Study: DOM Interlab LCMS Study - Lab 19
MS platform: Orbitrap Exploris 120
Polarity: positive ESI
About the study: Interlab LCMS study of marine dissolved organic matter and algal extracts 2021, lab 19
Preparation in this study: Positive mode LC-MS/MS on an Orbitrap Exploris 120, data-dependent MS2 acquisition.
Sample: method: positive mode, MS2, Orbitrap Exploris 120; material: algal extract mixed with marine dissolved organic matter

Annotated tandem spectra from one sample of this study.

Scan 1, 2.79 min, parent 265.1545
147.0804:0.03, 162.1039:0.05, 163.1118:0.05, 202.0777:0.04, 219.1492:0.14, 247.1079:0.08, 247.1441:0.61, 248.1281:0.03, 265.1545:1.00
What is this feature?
Composition C14H21N2O3+; not identified further.
Peak assignments: 147.0804 C10H11O+; 163.1118 C11H15O+; 219.1492 C13H19N2O+ (loss of CH2O2); 247.1441 C14H19N2O2+ (loss of H2O); 248.1281 C14H18NO3+ (loss of NH3); 265.1545 precursor

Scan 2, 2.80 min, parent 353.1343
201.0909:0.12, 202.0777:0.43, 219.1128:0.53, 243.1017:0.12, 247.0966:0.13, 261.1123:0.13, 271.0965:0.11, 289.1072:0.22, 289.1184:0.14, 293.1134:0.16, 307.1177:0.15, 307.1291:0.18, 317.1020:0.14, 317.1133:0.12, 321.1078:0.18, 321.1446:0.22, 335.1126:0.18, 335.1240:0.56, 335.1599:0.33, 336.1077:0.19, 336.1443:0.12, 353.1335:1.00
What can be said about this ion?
Best ion formula, uncertain: C16H21N2O7+.
Peak assignments: 201.0909 C13H13O2+; 219.1128 C12H15N2O2+; 243.1017 C15H15O3+; 247.0966 C14H15O4+; 261.1123 C15H17O4+ (loss of CH4N2O3); 289.1184 C15H17N2O4+ (loss of CH2O2 + H2O); 293.1134 C14H17N2O5+ (loss of C2H4O2); 307.1291 C15H19N2O5+ (loss of CH2O2); 317.1133 C16H17N2O5+ (loss of 2 H2O); 321.1078 C15H17N2O6+ (loss of CH4O); 335.1240 C16H19N2O6+ (loss of H2O); 336.1077 C16H18NO7+ (loss of NH3); 353.1335 precursor

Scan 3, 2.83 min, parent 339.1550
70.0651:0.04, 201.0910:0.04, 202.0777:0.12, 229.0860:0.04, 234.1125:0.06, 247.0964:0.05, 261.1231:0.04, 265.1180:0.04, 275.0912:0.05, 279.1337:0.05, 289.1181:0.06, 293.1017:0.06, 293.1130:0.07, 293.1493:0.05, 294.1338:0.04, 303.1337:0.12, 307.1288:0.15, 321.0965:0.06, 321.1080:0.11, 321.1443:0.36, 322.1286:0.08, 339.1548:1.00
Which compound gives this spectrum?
Composition C16H23N2O6+; not identified further. Another ion of the same compound would help confirm this.
Peak assignments: 70.0651 C4H8N+; 201.0910 C13H13O2+; 229.0860 C14H13O3+; 234.1125 C13H16NO3+; 247.0964 C14H15O4+ (loss of C2H8N2O2); 261.1231 C14H17N2O3+ (loss of C2H6O3); 265.1180 C13H17N2O4+ (loss of C3H6O2); 275.0912 C15H15O5+ (loss of CH8N2O); 279.1337 C14H19N2O4+ (loss of C2H4O2); 289.1181 C15H17N2O4+ (loss of CH6O2); 293.1017 C15H17O6+ (loss of CH6N2); 293.1130 C14H17N2O5+ (loss of C2H6O); 293.1493 C15H21N2O4+ (loss of CH2O2); 294.1338 C15H20NO5+ (loss of CH3NO); 303.1337 C16H19N2O4+ (loss of 2 H2O); 307.1288 C15H19N2O5+ (loss of CH4O); 321.1443 C16H21N2O5+ (loss of H2O); 322.1286 C16H20NO6+ (loss of NH3); 339.1548 precursor

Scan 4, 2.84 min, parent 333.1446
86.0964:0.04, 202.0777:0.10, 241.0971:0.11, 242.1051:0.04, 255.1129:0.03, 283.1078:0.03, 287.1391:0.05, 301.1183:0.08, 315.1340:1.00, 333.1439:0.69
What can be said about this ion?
Composition C17H21N2O5+; not identified further.
Peak assignments: 241.0971 C14H13N2O2+ (loss of C3H8O3); 287.1391 C16H19N2O3+ (loss of CH2O2); 301.1183 C16H17N2O4+ (loss of CH4O); 315.1340 C17H19N2O4+ (loss of H2O); 333.1439 precursor

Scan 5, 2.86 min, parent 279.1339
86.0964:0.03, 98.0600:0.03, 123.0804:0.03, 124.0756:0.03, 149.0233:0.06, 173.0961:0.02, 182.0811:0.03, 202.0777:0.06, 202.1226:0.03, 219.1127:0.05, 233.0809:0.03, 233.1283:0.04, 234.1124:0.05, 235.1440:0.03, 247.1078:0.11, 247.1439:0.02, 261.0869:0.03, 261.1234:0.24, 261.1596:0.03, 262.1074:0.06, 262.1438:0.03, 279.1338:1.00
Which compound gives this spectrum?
Best ion formula, uncertain: C14H19N2O4+.
Peak assignments: 86.0964 C5H12N+; 98.0600 C5H8NO+; 124.0756 C7H10NO+; 149.0233 C8H5O3+; 173.0961 C12H13O+; 182.0811 C9H12NO3+ (loss of C5H7NO); 202.1226 C13H16NO+ (loss of CH3NO3); 219.1127 C12H15N2O2+ (loss of C2H4O2); 233.0809 C13H13O4+ (loss of CH6N2); 233.1283 C13H17N2O2+ (loss of CH2O2); 234.1124 C13H16NO3+ (loss of CH3NO); 235.1440 C13H19N2O2+ (loss of CO2); 247.1078 C13H15N2O3+ (loss of CH4O); 261.1234 C14H17N2O3+ (loss of H2O); 262.1074 C14H16NO4+ (loss of NH3); 279.1338 precursor

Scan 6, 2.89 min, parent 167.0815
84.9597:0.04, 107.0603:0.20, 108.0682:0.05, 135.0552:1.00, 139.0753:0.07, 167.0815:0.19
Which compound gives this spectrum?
Ion C8H11N2O2+, likely [M+H]+ of C8H10N2O2; structure open.
Peak assignments: 107.0603 C6H7N2+ (loss of C2H4O2); 135.0552 C7H7N2O+ (loss of CH4O); 167.0815 precursor

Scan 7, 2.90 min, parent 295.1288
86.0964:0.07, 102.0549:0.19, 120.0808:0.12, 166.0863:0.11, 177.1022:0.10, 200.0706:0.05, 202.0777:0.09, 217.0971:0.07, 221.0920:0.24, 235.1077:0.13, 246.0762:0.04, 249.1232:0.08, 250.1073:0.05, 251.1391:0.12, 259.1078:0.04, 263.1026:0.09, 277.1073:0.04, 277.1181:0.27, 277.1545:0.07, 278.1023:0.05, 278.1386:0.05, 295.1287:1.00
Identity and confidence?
Ion C14H19N2O5+, likely [M+H]+ of C14H18N2O5; structure open.
Peak assignments: 86.0964 C5H12N+; 102.0549 C4H8NO2+; 120.0808 C8H10N+; 166.0863 C9H12NO2+; 177.1022 C10H13N2O+; 200.0706 C12H10NO2+ (loss of C2H9NO3); 217.0971 C12H13N2O2+ (loss of C2H6O3); 221.0920 C11H13N2O3+ (loss of C3H6O2); 235.1077 C12H15N2O3+ (loss of C2H4O2); 246.0762 C13H12NO4+ (loss of CH7NO); 249.1232 C13H17N2O3+ (loss of CH2O2); 250.1073 C13H16NO4+ (loss of CH3NO); 251.1391 C13H19N2O3+ (loss of CO2); 259.1078 C14H15N2O3+ (loss of 2 H2O); 263.1026 C13H15N2O4+ (loss of CH4O); 277.1181 C14H17N2O4+ (loss of H2O); 278.1023 C14H16NO5+ (loss of NH3); 295.1287 precursor

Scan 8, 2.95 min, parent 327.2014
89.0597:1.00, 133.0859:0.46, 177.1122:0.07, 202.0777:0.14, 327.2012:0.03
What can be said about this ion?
[M+H]+ of C14H30O8: heptaethylene glycol, OCCOCCOCCOCCOCCOCCOCCO. Class: Organooxygen compounds.
Ranked candidates for C14H30O8 [M+H]+: heptaethylene glycol, OCCOCCOCCOCCOCCOCCOCCO (0.97); not listed (0.03)
Peak assignments: 89.0597 C4H9O2+; 133.0859 C6H13O3+; 177.1122 C8H17O4+; 327.2012 precursor

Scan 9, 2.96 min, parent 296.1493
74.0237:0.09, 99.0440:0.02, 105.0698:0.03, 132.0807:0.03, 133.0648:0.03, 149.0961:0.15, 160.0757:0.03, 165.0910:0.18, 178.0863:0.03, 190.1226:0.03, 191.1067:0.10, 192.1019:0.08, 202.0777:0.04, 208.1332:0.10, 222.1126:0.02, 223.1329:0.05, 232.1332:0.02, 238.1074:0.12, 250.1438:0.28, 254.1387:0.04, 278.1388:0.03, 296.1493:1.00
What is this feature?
Ion C15H22NO5+, likely [M+H]+ of C15H21NO5; structure open.
Peak assignments: 74.0237 C2H4NO2+; 99.0440 C5H7O2+; 105.0698 C8H9+; 132.0807 C9H10N+; 133.0648 C9H9O+; 149.0961 C10H13O+; 160.0757 C10H10NO+; 165.0910 C10H13O2+; 178.0863 C10H12NO2+; 190.1226 C12H16NO+; 191.1067 C12H15O2+; 192.1019 C11H14NO2+; 208.1332 C12H18NO2+ (loss of C3H4O3); 222.1126 C12H16NO3+ (loss of C3H6O2); 223.1329 C13H19O3+ (loss of C2H3NO2); 232.1332 C14H18NO2+ (loss of CH2O2 + H2O); 238.1074 C12H16NO4+ (loss of C3H6O); 250.1438 C14H20NO3+ (loss of CH2O2); 254.1387 C13H20NO4+ (loss of C2H2O); 278.1388 C15H20NO4+ (loss of H2O); 296.1493 precursor

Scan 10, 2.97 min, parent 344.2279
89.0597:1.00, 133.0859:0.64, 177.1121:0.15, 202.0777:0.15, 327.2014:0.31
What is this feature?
[M+NH4]+ of C14H30O8: heptaethylene glycol, OCCOCCOCCOCCOCCOCCOCCO. Class: Organooxygen compounds.
Ranked candidates for C14H30O8 [M+NH4]+: heptaethylene glycol, OCCOCCOCCOCCOCCOCCOCCO (0.95); not listed (0.05)
Peak assignments: 89.0597 C4H9O2+; 133.0859 C6H13O3+; 177.1121 C8H17O4+; 327.2014 C14H31O8+ (loss of NH3)

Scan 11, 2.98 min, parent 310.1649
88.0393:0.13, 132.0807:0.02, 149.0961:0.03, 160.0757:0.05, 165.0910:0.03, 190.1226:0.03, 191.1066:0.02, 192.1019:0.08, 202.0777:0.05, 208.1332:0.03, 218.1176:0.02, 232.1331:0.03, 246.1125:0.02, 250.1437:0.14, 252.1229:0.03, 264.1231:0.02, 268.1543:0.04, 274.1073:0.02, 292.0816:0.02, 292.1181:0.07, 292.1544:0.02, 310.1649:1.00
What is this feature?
Composition C16H24NO5+; not identified further.
Peak assignments: 88.0393 C3H6NO2+; 132.0807 C9H10N+; 149.0961 C10H13O+; 160.0757 C10H10NO+; 165.0910 C10H13O2+; 190.1226 C12H16NO+; 191.1066 C12H15O2+; 192.1019 C11H14NO2+; 208.1332 C12H18NO2+; 218.1176 C13H16NO2+ (loss of C3H8O3); 232.1331 C14H18NO2+ (loss of C2H6O3); 246.1125 C14H16NO3+ (loss of C2H8O2); 250.1437 C14H20NO3+ (loss of C2H4O2); 252.1229 C13H18NO4+ (loss of C3H6O); 264.1231 C14H18NO4+ (loss of C2H6O); 268.1543 C14H22NO4+ (loss of C2H2O); 292.1544 C16H22NO4+ (loss of H2O); 310.1649 precursor

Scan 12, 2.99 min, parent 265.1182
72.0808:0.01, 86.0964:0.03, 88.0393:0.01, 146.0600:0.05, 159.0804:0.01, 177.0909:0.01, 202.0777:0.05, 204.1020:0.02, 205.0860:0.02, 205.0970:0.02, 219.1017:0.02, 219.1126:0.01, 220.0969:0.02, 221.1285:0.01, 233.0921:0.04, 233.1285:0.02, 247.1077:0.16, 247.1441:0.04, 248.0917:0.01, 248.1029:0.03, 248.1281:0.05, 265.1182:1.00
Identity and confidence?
Composition C13H17N2O4+; not identified further.
Peak assignments: 72.0808 C4H10N+; 86.0964 C5H12N+; 88.0393 C3H6NO2+; 146.0600 C9H8NO+; 159.0804 C11H11O+; 177.0909 C11H13O2+ (loss of C2H4N2O2); 204.1020 C12H14NO2+ (loss of CH3NO2); 205.0860 C12H13O3+ (loss of CH4N2O); 205.0970 C11H13N2O2+ (loss of C2H4O2); 219.1126 C12H15N2O2+ (loss of CH2O2); 220.0969 C12H14NO3+ (loss of CH3NO); 221.1285 C12H17N2O2+ (loss of CO2); 233.0921 C12H13N2O3+ (loss of CH4O); 247.1077 C13H15N2O3+ (loss of H2O); 248.0917 C13H14NO4+ (loss of NH3); 265.1182 precursor

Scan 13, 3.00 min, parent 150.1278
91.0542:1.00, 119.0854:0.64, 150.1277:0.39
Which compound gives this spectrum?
Composition C10H16N+; not identified further. Class: Benzene and substituted derivatives.
Peak assignments: 91.0542 C7H7+ (loss of C3H9N); 119.0854 C9H11+ (loss of CH5N); 150.1277 precursor

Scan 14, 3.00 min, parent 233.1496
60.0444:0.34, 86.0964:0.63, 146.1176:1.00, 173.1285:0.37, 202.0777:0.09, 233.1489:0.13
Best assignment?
Composition C10H21N2O4+; not identified further. Class: Carboxylic acids and derivatives.
Peak assignments: 60.0444 C2H6NO+; 86.0964 C5H12N+; 146.1176 C7H16NO2+ (loss of C3H5NO2); 173.1285 C8H17N2O2+ (loss of C2H4O2); 233.1489 precursor

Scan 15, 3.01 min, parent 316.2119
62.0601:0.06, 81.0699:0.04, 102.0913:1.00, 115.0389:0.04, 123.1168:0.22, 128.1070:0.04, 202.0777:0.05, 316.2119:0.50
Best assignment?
Ion C16H30NO5+, likely [M+H]+ of C16H29NO5; structure open. Class: Fatty Acyls.
Ranked candidates for C16H29NO5 [M+H]+: COC(=O)CCC(=O)OCCN1C(C)(C)CC(O)CC1(C)C (0.11); CC1(C)CC(OC(=O)CCCC(=O)O)CC(C)(C)N1CCO (in silico) (0.03); COC(=O)CCC(=O)OC1CC(C)(C)N(CCO)C(C)(C)C1 (in silico) (0.03); not listed (0.83)
Peak assignments: 62.0601 C2H8NO+; 81.0699 C6H9+; 102.0913 C5H12NO+; 115.0389 C5H7O3+; 123.1168 C9H15+; 316.2119 precursor

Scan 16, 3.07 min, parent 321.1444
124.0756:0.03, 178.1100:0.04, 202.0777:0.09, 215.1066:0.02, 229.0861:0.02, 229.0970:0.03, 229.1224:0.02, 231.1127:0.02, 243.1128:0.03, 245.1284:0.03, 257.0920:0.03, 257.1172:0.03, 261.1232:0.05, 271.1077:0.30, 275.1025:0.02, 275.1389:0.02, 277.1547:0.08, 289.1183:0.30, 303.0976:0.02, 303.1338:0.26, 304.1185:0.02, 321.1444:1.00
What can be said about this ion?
Composition C16H21N2O5+; not identified further.
Peak assignments: 124.0756 C7H10NO+; 178.1100 C10H14N2O+•; 215.1066 C14H15O2+; 229.0861 C14H13O3+ (loss of C2H8N2O2); 229.0970 C13H13N2O2+ (loss of C3H8O3); 229.1224 C15H17O2+ (loss of CH4N2O3); 231.1127 C13H15N2O2+ (loss of C3H6O3); 243.1128 C14H15N2O2+ (loss of C2H6O3); 245.1284 C14H17N2O2+ (loss of C2H4O3); 257.0920 C14H13N2O3+ (loss of C2H8O2); 261.1232 C14H17N2O3+ (loss of C2H4O2); 271.1077 C15H15N2O3+ (loss of CH6O2); 275.1025 C14H15N2O4+ (loss of C2H6O); 275.1389 C15H19N2O3+ (loss of CH2O2); 277.1547 C15H21N2O3+ (loss of CO2); 289.1183 C15H17N2O4+ (loss of CH4O); 303.1338 C16H19N2O4+ (loss of H2O); 304.1185 C16H18NO5+ (loss of NH3); 321.1444 precursor

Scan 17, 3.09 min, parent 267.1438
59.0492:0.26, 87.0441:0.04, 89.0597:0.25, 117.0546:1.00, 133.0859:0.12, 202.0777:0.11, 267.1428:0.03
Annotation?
Ion C11H23O7+, likely [M+H]+ of C11H22O7; structure open. Class: Carboxylic acids and derivatives.
Ranked candidates for C11H22O7 [M+H]+: COC(=O)COCCOCCOCCOCCO (0.22); not listed (0.78)
Peak assignments: 59.0492 C3H7O+; 89.0597 C4H9O2+; 117.0546 C5H9O3+; 133.0859 C6H13O3+; 267.1428 precursor

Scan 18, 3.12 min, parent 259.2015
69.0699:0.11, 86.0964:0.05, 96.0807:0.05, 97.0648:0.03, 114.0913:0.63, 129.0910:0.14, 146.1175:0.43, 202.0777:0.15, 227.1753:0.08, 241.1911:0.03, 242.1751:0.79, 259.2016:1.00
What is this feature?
Ion C13H27N2O3+, likely [M+H]+ of C13H26N2O3; structure open. Class: Fatty Acyls.
Ranked candidates for C13H26N2O3 [M+H]+: methyl 6-(6-aminohexanoylamino)hexanoate, COC(=O)CCCCCNC(=O)CCCCCN (in silico) (0.14); not listed (0.86)
Peak assignments: 69.0699 C5H9+; 86.0964 C5H12N+; 96.0807 C6H10N+; 97.0648 C6H9O+; 114.0913 C6H12NO+; 129.0910 C7H13O2+; 146.1175 C7H16NO2+; 227.1753 C12H23N2O2+ (loss of CH4O); 241.1911 C13H25N2O2+ (loss of H2O); 242.1751 C13H24NO3+ (loss of NH3); 259.2016 precursor

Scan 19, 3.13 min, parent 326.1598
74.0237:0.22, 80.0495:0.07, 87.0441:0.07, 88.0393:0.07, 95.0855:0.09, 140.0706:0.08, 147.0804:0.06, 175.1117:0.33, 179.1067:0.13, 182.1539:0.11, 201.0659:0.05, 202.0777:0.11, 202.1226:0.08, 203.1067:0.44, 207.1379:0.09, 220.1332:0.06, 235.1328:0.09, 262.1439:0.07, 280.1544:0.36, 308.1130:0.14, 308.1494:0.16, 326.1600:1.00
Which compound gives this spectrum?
Ion C16H24NO6+, likely [M+H]+ of C16H23NO6; structure open. Class: Carboxylic acids and derivatives.
Peak assignments: 74.0237 C2H4NO2+; 80.0495 C5H6N+; 87.0441 C4H7O2+; 88.0393 C3H6NO2+; 95.0855 C7H11+; 140.0706 C7H10NO2+; 147.0804 C10H11O+; 175.1117 C12H15O+; 179.1067 C11H15O2+; 182.1539 C11H20NO+; 202.1226 C13H16NO+; 203.1067 C13H15O2+; 207.1379 C13H19O2+; 220.1332 C13H18NO2+; 235.1328 C14H19O3+ (loss of C2H5NO3); 262.1439 C15H20NO3+ (loss of CH2O2 + H2O); 280.1544 C15H22NO4+ (loss of CH2O2); 308.1494 C16H22NO5+ (loss of H2O); 326.1600 precursor

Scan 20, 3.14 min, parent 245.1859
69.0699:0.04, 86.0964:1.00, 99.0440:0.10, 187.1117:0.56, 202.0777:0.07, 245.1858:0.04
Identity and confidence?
Ion C12H25N2O3+, likely [M+H]+ of C12H24N2O3; structure open. Class: Carboxylic acids and derivatives.
Peak assignments: 69.0699 C5H9+; 86.0964 C5H12N+; 99.0440 C5H7O2+; 245.1858 precursor

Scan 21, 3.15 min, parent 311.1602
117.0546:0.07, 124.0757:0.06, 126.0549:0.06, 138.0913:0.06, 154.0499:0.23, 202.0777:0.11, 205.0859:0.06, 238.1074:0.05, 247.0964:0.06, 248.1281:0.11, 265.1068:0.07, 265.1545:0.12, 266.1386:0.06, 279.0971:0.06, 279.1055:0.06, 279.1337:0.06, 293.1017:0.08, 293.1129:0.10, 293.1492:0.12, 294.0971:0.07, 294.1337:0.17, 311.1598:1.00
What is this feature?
Composition C15H23N2O5+; not identified further.
Peak assignments: 117.0546 C5H9O3+; 124.0757 C7H10NO+; 126.0549 C6H8NO2+; 138.0913 C8H12NO+; 154.0499 C7H8NO3+; 205.0859 C12H13O3+; 238.1074 C12H16NO4+ (loss of C3H7NO); 247.0964 C14H15O4+ (loss of CH8N2O); 248.1281 C14H18NO3+ (loss of CH5NO2); 265.1068 C14H17O5+ (loss of CH6N2); 265.1545 C14H21N2O3+ (loss of CH2O2); 266.1386 C14H20NO4+ (loss of CH3NO); 279.1337 C14H19N2O4+ (loss of CH4O); 293.1492 C15H21N2O4+ (loss of H2O); 294.1337 C15H20NO5+ (loss of NH3); 311.1598 precursor

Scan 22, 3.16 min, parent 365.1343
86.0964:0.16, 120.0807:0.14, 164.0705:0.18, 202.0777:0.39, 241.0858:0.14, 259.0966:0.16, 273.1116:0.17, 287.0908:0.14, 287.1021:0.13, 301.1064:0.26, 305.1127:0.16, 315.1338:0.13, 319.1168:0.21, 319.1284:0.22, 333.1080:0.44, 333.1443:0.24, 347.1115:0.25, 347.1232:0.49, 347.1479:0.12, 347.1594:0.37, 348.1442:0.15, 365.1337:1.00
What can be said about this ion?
Best formula C17H20N2O7 as [M+H]+; not identified further.
Peak assignments: 86.0964 C5H12N+; 120.0807 C8H10N+; 164.0705 C9H10NO2+; 241.0858 C15H13O3+; 259.0966 C15H15O4+; 273.1116 C16H17O4+ (loss of CH4N2O3); 287.0908 C16H15O5+ (loss of CH6N2O2); 287.1021 C15H15N2O4+ (loss of C2H6O3); 305.1127 C15H17N2O5+ (loss of C2H4O2); 319.1284 C16H19N2O5+ (loss of CH2O2); 333.1080 C16H17N2O6+ (loss of CH4O); 347.1232 C17H19N2O6+ (loss of H2O); 365.1337 precursor

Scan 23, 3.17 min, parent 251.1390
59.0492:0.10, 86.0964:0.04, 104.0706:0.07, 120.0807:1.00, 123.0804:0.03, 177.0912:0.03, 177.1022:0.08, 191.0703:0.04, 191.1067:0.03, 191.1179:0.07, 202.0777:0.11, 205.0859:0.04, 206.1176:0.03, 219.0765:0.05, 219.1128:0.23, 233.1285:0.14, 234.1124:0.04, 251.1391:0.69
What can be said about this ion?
Composition C13H19N2O3+; not identified further. Class: Carboxylic acids and derivatives.
Peak assignments: 59.0492 C3H7O+; 86.0964 C5H12N+; 104.0706 C4H10NO2+; 120.0807 C8H10N+; 177.1022 C10H13N2O+ (loss of C3H6O2); 191.0703 C11H11O3+ (loss of C2H8N2); 191.1179 C11H15N2O+ (loss of C2H4O2); 219.1128 C12H15N2O2+ (loss of CH4O); 233.1285 C13H17N2O2+ (loss of H2O); 234.1124 C13H16NO3+ (loss of NH3); 251.1391 precursor

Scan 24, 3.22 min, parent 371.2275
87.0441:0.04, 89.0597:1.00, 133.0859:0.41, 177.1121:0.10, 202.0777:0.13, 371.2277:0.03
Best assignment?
[M+H]+ of C16H34O9: Octaethylene glycol, OCCOCCOCCOCCOCCOCCOCCOCCO. Class: Organooxygen compounds.
Ranked candidates for C16H34O9 [M+H]+: Octaethylene glycol, OCCOCCOCCOCCOCCOCCOCCOCCO (0.91); not listed (0.09)
Peak assignments: 87.0441 C4H7O2+; 89.0597 C4H9O2+; 133.0859 C6H13O3+; 177.1121 C8H17O4+; 371.2277 precursor

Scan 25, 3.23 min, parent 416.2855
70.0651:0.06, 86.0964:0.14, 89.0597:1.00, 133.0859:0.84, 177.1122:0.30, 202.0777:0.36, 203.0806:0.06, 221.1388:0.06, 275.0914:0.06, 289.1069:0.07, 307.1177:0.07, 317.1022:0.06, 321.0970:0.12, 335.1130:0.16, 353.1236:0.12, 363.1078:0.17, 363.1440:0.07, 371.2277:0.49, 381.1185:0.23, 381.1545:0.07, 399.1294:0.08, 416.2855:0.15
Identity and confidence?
Ion C18H42NO9+, likely [M+NH4]+ of C18H38O9; structure open. Class: Organooxygen compounds.
Peak assignments: 89.0597 C4H9O2+; 133.0859 C6H13O3+; 177.1122 C8H17O4+; 221.1388 C10H21O5+; 371.2277 C16H35O9+ (loss of C2H7N); 416.2855 precursor
